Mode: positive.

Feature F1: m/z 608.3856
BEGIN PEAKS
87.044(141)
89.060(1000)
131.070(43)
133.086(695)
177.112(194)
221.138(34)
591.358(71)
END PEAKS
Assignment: Formula C26H54O14, ion [M+NH4]+. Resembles HO-PEG13-OH (OCCOCCOCCOCCOCCOCCOCCOCCOCCOCCOCCOCCOCCO) but not peak for peak; possibly an isomer. Elutes at 276 s.
Peak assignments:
m/z 221.138 C10H21O5+
m/z 177.112 C8H17O4+
m/z 133.086 C6H13O3+
m/z 89.060 C4H9O2+
m/z 87.044 C4H7O2+

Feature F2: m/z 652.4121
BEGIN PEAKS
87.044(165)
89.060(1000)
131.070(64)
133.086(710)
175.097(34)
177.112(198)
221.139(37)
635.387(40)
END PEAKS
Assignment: Tentative: HO-PEG14-OH (C28H58O15, [M+NH4]+), OCCOCCOCCOCCOCCOCCOCCOCCOCCOCCOCCOCCOCCOCCO, or a close isomer. Elutes at 285 s.
Peak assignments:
m/z 635.387 C28H59O15+ (NH3 lost)
m/z 221.139 C10H21O5+
m/z 177.112 C8H17O4+
m/z 175.097 C8H15O4+
m/z 133.086 C6H13O3+
m/z 131.070 C6H11O3+
m/z 89.060 C4H9O2+
m/z 87.044 C4H7O2+

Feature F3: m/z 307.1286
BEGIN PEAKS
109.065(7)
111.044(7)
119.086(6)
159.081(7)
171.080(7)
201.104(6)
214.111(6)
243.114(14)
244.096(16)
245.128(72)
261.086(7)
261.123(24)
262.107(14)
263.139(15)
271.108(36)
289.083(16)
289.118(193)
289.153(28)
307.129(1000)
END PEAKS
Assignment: Unknown. Elutes at 109 s.

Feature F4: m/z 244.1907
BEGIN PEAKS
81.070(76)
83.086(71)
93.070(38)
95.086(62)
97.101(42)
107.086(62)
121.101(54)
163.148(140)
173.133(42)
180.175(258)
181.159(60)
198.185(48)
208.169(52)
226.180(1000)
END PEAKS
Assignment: Level 2: N-Undecanoylglycine | C13H25NO3 | [M+H]+ | CCCCCCCCCCC(=O)NCC(=O)O Chain, branch and double-bond positions are not determined. Elutes at 443 s.
Peak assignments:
m/z 226.180 C13H24NO2+ (H2O lost)
m/z 198.185 C12H24NO+ (CH2O2 lost)
m/z 181.159 C12H21O+ (CH5NO2 lost)
m/z 180.175 C12H22N+ (CH2O2 + H2O lost)
m/z 173.133 C13H17+ (H9NO3 lost)
m/z 163.148 C12H19+ (CH7NO3 lost)
m/z 121.101 C9H13+
m/z 107.086 C8H11+
m/z 97.101 C7H13+
m/z 95.086 C7H11+
m/z 83.086 C6H11+
m/z 81.070 C6H9+

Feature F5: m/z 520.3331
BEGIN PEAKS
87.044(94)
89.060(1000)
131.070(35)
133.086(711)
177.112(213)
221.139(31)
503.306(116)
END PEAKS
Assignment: Level 2: undecaethylene glycol | C22H46O12 | [M+NH4]+ | OCCOCCOCCOCCOCCOCCOCCOCCOCCOCCOCCO. Elutes at 256 s.
Peak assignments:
m/z 503.306 C22H47O12+ (NH3 lost)
m/z 221.139 C10H21O5+
m/z 177.112 C8H17O4+
m/z 133.086 C6H13O3+
m/z 131.070 C6H11O3+
m/z 89.060 C4H9O2+
m/z 87.044 C4H7O2+

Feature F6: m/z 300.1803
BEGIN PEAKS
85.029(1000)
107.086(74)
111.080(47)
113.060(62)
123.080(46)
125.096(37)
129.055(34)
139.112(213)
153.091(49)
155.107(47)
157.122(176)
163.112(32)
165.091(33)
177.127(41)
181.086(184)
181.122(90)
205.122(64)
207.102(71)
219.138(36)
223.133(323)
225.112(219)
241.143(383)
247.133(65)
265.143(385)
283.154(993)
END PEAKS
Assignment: [M+H]+ of CAR 8:2;O, C15H25NO5 (rule-based lipid annotation). Elutes at 395 s.
Peak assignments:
m/z 283.154 C15H23O5+ (NH3 lost)
m/z 265.143 C15H21O4+ (H2O + NH3 lost)
m/z 247.133 C15H19O3+ (2 H2O + NH3 lost)
m/z 241.143 C13H21O4+ (C2H5NO lost)
m/z 225.112 C12H17O4+ (C3H9NO lost)
m/z 223.133 C13H19O3+ (C2H7NO2 lost)
m/z 207.102 C12H15O3+ (C3H11NO2 lost)
m/z 205.122 C13H17O2+ (C2H9NO3 lost)
m/z 181.122 C11H17O2+
m/z 181.086 C10H13O3+
m/z 177.127 C12H17O+
m/z 157.122 C9H17O2+
m/z 155.107 C9H15O2+
m/z 153.091 C9H13O2+
m/z 139.112 C9H15O+
m/z 123.080 C8H11O+
m/z 113.060 C6H9O2+
m/z 111.080 C7H11O+
m/z 107.086 C8H11+
m/z 85.029 C4H5O2+

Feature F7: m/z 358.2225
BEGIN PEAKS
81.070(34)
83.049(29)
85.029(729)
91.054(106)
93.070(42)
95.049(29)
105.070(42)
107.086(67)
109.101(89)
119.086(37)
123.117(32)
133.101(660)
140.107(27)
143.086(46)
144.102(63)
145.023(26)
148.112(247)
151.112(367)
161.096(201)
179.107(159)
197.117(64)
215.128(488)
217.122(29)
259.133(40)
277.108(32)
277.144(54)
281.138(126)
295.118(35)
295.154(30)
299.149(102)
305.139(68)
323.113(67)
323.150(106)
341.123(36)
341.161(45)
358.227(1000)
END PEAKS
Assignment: acylcarnitine; CAR 11:2;O2; C18H31NO6; [M+H]+. Elutes at 308 s.
Peak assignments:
m/z 358.227 precursor
m/z 299.149 C15H23O6+ (C3H9N lost)
m/z 295.154 C16H23O5+ (C2H9NO lost)
m/z 281.138 C15H21O5+ (C3H11NO lost)
m/z 277.144 C16H21O4+ (C2H11NO2 lost)
m/z 259.133 C16H19O3+ (C2H13NO3 lost)
m/z 215.128 C11H19O4+
m/z 197.117 C11H17O3+
m/z 179.107 C11H15O2+
m/z 161.096 C11H13O+
m/z 151.112 C10H15O+
m/z 148.112 C10H14N+
m/z 144.102 C7H14NO2+
m/z 143.086 C11H11+
m/z 133.101 C10H13+
m/z 123.117 C9H15+
m/z 119.086 C9H11+
m/z 109.101 C8H13+
m/z 107.086 C8H11+
m/z 105.070 C8H9+
m/z 95.049 C6H7O+
m/z 93.070 C7H9+
m/z 91.054 C7H7+
m/z 85.029 C4H5O2+
m/z 83.049 C5H7O+
m/z 81.070 C6H9+

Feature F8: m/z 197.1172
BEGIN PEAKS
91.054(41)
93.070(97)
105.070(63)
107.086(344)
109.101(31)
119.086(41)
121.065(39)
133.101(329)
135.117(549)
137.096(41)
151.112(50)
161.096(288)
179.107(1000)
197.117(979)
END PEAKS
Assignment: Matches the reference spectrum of Loliolide. Formula C11H16O3, ion [M+H]+, structure CC1(C)CC(O)CC2(C)OC(=O)C=C12. Elutes at 297 s.
Peak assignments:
m/z 197.117 precursor
m/z 179.107 C11H15O2+ (H2O lost)
m/z 161.096 C11H13O+ (2 H2O lost)
m/z 151.112 C10H15O+ (CH2O2 lost)
m/z 137.096 C9H13O+ (C2H4O2 lost)
m/z 135.117 C10H15+ (CH2O3 lost)
m/z 133.101 C10H13+ (CH2O2 + H2O lost)
m/z 121.065 C8H9O+ (C3H8O2 lost)
m/z 119.086 C9H11+ (C2H6O3 lost)
m/z 109.101 C8H13+ (C3H4O3 lost)
m/z 107.086 C8H11+ (C3H6O3 lost)
m/z 105.070 C8H9+ (C3H8O3 lost)
m/z 93.070 C7H9+
m/z 91.054 C7H7+

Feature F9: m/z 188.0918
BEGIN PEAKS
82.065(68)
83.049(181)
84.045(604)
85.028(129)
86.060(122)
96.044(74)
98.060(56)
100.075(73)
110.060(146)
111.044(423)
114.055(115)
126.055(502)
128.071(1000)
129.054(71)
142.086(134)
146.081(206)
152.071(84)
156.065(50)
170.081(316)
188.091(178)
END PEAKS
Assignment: Level 3: C8H13NO4 | [M+H]+ | Alaremycin 2 or isomer | CC(=O)NC(C)C(=O)CCC(=O)O. Elutes at 61 s.
Peak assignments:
m/z 188.091 precursor
m/z 170.081 C8H12NO3+ (H2O lost)
m/z 146.081 C6H12NO3+ (C2H2O lost)
m/z 142.086 C7H12NO2+ (CH2O2 lost)
m/z 129.054 C6H9O3+ (C2H5NO lost)
m/z 128.071 C6H10NO2+ (C2H4O2 lost)
m/z 111.044 C6H7O2+ (C2H7NO2 lost)
m/z 110.060 C6H8NO+ (C2H6O3 lost)
m/z 100.075 C5H10NO+ (C3H4O3 lost)
m/z 86.060 C4H8NO+
m/z 83.049 C5H7O+
m/z 82.065 C5H8N+

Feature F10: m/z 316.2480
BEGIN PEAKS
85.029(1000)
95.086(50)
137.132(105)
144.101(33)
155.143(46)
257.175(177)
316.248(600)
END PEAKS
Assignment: [M+H]+ of CAR 10:0, C17H33NO4 (rule-based lipid annotation). Elutes at 452 s.
Peak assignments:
m/z 316.248 precursor
m/z 257.175 C14H25O4+ (C3H9N lost)
m/z 155.143 C10H19O+
m/z 137.132 C10H17+
m/z 95.086 C7H11+
m/z 85.029 C4H5O2+

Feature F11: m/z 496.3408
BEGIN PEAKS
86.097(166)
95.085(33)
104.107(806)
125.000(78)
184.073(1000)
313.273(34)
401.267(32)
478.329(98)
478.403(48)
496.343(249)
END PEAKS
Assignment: Level 3: LPC 16:0 | C24H50NO7P | [M+H]+. Elutes at 614 s.
Peak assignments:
m/z 496.343 precursor
m/z 478.329 C24H49NO6P+ (H2O lost)
m/z 184.073 C5H15NO4P+
m/z 125.000 C2H6O4P+
m/z 104.107 C5H14NO+
m/z 86.097 C5H12N+

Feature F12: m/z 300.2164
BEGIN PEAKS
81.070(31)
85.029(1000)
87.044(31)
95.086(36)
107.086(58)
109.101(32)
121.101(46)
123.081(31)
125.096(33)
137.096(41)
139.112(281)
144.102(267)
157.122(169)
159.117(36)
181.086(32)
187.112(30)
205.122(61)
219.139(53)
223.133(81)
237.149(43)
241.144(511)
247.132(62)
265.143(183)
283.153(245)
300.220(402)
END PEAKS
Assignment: CAR 9:1, C16H29NO4, [M+H]+; acylcarnitine by its class-specific fragments. Elutes at 397 s.
Peak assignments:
m/z 300.220 precursor
m/z 241.144 C13H21O4+ (C3H9N lost)
m/z 237.149 C14H21O3+ (C2H9NO lost)
m/z 223.133 C13H19O3+ (C3H11NO lost)
m/z 219.139 C14H19O2+ (C2H11NO2 lost)
m/z 205.122 C13H17O2+ (C3H13NO2 lost)
m/z 157.122 C9H17O2+
m/z 144.102 C7H14NO2+
m/z 139.112 C9H15O+
m/z 137.096 C9H13O+
m/z 121.101 C9H13+
m/z 107.086 C8H11+
m/z 85.029 C4H5O2+

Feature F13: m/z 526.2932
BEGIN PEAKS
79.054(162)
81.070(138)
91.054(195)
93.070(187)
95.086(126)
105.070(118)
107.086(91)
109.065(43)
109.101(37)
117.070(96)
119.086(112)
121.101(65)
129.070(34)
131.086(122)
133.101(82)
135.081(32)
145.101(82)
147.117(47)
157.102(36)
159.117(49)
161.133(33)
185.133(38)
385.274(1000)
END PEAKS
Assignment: Fragments are those of a lysophosphatidylethanolamine. Mass fits LPE 22:6, C27H44NO7P, as [M+H]+. Elutes at 596 s.
Peak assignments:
m/z 385.274 C25H37O3+
m/z 159.117 C12H15+
m/z 147.117 C11H15+
m/z 145.101 C11H13+
m/z 133.101 C10H13+
m/z 131.086 C10H11+
m/z 121.101 C9H13+
m/z 119.086 C9H11+
m/z 117.070 C9H9+
m/z 109.065 C7H9O+
m/z 107.086 C8H11+
m/z 105.070 C8H9+
m/z 95.086 C7H11+
m/z 93.070 C7H9+
m/z 91.054 C7H7+
m/z 81.070 C6H9+
m/z 79.054 C6H7+

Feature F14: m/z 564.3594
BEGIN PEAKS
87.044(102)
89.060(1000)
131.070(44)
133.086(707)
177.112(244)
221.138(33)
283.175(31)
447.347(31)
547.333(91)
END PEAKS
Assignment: Neutral formula C24H50O13 ([M+NH4]+); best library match dodecaethylene glycol, SMILES OCCOCCOCCOCCOCCOCCOCCOCCOCCOCCOCCOCCO. Elutes at 267 s.
Peak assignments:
m/z 547.333 C24H51O13+ (NH3 lost)
m/z 221.138 C10H21O5+
m/z 177.112 C8H17O4+
m/z 133.086 C6H13O3+
m/z 131.070 C6H11O3+
m/z 89.060 C4H9O2+
m/z 87.044 C4H7O2+

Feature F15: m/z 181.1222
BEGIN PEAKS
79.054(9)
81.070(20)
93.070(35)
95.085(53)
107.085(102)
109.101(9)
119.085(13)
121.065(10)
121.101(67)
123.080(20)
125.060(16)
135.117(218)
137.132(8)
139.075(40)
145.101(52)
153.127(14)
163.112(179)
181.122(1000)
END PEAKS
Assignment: C11H16O2, seen as [M+H]+. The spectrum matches Dihydroactinidiolide, CC1(C)CCCC2(C)OC(=O)C=C12 (MSI level 2). Elutes at 471 s.
Peak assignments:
m/z 181.122 precursor
m/z 163.112 C11H15O+ (H2O lost)
m/z 153.127 C10H17O+ (CO lost)
m/z 145.101 C11H13+ (2 H2O lost)
m/z 139.075 C8H11O2+ (C3H6 lost)
m/z 137.132 C10H17+ (CO2 lost)
m/z 135.117 C10H15+ (CH2O2 lost)
m/z 125.060 C7H9O2+ (C4H8 lost)
m/z 123.080 C8H11O+ (C3H6O lost)
m/z 121.101 C9H13+ (C2H4O2 lost)
m/z 121.065 C8H9O+ (C3H8O lost)
m/z 119.085 C9H11+ (C2H6O2 lost)
m/z 109.101 C8H13+ (C3H4O2 lost)
m/z 107.085 C8H11+ (C3H6O2 lost)
m/z 95.085 C7H11+ (C4H6O2 lost)
m/z 93.070 C7H9+ (C4H8O2 lost)
m/z 81.070 C6H9+
m/z 79.054 C6H7+

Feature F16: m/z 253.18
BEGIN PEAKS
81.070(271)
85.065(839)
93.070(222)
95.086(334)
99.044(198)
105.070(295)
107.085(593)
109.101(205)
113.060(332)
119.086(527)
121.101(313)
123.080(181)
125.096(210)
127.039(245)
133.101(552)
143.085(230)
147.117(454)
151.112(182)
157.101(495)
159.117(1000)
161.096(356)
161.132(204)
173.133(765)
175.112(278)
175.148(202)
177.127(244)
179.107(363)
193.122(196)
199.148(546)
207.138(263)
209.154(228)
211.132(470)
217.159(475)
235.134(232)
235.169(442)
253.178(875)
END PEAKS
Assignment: [M+H]+ of C15H24O3. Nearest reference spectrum ilicic acid, C=C(C(=O)O)C1CCC2(C)CCCC(C)(O)C2C1; the fit is partial, so an isomer is as likely. The spectrum does not separate it from 7-methylidene-10-oxo-4-propan-2-ylundec-5-enoic acid (C=C(C=CC(CCC(=O)O)C(C)C)CCC(C)=O). Elutes at 479 s.
Peak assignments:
m/z 253.178 precursor
m/z 235.169 C15H23O2+ (H2O lost)
m/z 217.159 C15H21O+ (2 H2O lost)
m/z 199.148 C15H19+ (3 H2O lost)
m/z 179.107 C11H15O2+ (C4H10O lost)
m/z 177.127 C12H17O+ (C3H8O2 lost)
m/z 175.148 C13H19+ (C2H6O3 lost)
m/z 173.133 C13H17+ (C2H8O3 lost)
m/z 159.117 C12H15+ (C3H10O3 lost)
m/z 157.101 C12H13+ (C3H12O3 lost)
m/z 147.117 C11H15+
m/z 133.101 C10H13+
m/z 123.080 C8H11O+
m/z 121.101 C9H13+
m/z 119.086 C9H11+
m/z 109.101 C8H13+
m/z 107.085 C8H11+
m/z 105.070 C8H9+
m/z 95.086 C7H11+
m/z 93.070 C7H9+
m/z 85.065 C5H9O+
m/z 81.070 C6H9+

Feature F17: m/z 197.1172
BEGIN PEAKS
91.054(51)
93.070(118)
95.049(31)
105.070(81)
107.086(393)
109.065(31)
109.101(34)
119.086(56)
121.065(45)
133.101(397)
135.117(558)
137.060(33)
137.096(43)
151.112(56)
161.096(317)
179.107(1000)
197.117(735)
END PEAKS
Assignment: Neutral formula C11H16O3 ([M+H]+); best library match Loliolide, SMILES CC1(C)CC(O)CC2(C)OC(=O)C=C12. Elutes at 273 s.
Peak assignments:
m/z 197.117 precursor
m/z 179.107 C11H15O2+ (H2O lost)
m/z 161.096 C11H13O+ (2 H2O lost)
m/z 151.112 C10H15O+ (CH2O2 lost)
m/z 137.096 C9H13O+ (C2H4O2 lost)
m/z 137.060 C8H9O2+ (C3H8O lost)
m/z 135.117 C10H15+ (CH2O3 lost)
m/z 133.101 C10H13+ (CH2O2 + H2O lost)
m/z 121.065 C8H9O+ (C3H8O2 lost)
m/z 119.086 C9H11+ (C2H6O3 lost)
m/z 109.101 C8H13+ (C3H4O3 lost)
m/z 109.065 C7H9O+ (C4H8O2 lost)
m/z 107.086 C8H11+ (C3H6O3 lost)
m/z 105.070 C8H9+ (C3H8O3 lost)
m/z 95.049 C6H7O+
m/z 93.070 C7H9+
m/z 91.054 C7H7+

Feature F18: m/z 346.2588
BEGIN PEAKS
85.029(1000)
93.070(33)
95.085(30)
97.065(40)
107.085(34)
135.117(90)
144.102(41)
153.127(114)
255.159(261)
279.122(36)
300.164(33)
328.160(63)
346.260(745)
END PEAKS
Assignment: CAR 11:0;O, C18H35NO5, [M+H]+; acylcarnitine by its class-specific fragments. Elutes at 410 s.
Peak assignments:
m/z 346.260 precursor
m/z 153.127 C10H17O+
m/z 144.102 C7H14NO2+
m/z 135.117 C10H15+
m/z 97.065 C6H9O+
m/z 85.029 C4H5O2+

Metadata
Source given for the study: environmental samples
MS platform: Q Exactive
Preparation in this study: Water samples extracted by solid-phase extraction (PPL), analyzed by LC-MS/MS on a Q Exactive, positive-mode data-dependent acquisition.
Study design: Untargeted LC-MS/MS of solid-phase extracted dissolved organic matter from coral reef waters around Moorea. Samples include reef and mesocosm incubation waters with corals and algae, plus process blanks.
Setting: coral reef, Moorea
Material: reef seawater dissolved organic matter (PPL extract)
Extract: solid-phase extraction (PPL)
Data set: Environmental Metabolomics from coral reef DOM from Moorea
